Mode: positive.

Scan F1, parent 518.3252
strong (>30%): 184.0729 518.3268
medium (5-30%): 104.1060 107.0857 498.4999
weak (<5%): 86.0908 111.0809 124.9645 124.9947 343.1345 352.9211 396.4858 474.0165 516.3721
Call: LPC 18:3, C26H48NO7P, [M+H]+; lysophosphatidylcholine by its class-specific fragments. It comes off at 391 s.
Peak assignments: m/z 104.1060 C5H14NO+; m/z 107.0857 C8H11+; m/z 111.0809 C7H11O+; m/z 184.0729 C5H15NO4P+; m/z 518.3268 C26H49NO7P+ precursor

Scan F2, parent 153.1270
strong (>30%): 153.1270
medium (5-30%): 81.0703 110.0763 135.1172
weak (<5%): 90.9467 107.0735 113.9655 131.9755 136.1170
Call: Likely formula C10H16O ([M+H]+, ion C10H17O+). Confidence 0.92. It comes off at 371 s.
Structure candidates for C10H16O [M+H]+, most likely first: Perillyl alcohol, C=C(C)C1CC=C(CO)CC1, p=49%; Terpinolene oxide, CC1=CCC2(CC1)OC2(C)C, p=3%; 4-Acetyl-1,4-dimethyl-1-cyclohexene, CC(=O)C1(C)CC=C(C)CC1, p=3%; other, p=45%
Peak assignments: m/z 81.0703 C6H9+; m/z 135.1172 C10H15+; m/z 153.1270 C10H17O+ precursor

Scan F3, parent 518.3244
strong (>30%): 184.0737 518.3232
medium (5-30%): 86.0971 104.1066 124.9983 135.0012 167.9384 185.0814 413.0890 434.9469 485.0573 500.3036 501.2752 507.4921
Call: [M+H]+ of LPC 18:3, C26H48NO7P (rule-based lipid annotation). It comes off at 392 s.
Peak assignments: m/z 86.0971 C5H12N+; m/z 104.1066 C5H14NO+; m/z 184.0737 C5H15NO4P+; m/z 185.0814 C9H13O4+; m/z 518.3232 C26H49NO7P+ precursor

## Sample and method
Sample origin: Citrus sinensis
Mass spectrometer: maXis 4G
Preparation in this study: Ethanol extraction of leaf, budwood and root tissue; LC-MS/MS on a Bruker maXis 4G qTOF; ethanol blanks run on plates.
Sample metadata: extract: ethanol; setting: orchard grove; disease rating: 3; health: Sick; material: Budwood; genotype: rootstock 897 (Cleo x Flying Dragon Trifoliate); strain: Ruby Red scion
Dataset: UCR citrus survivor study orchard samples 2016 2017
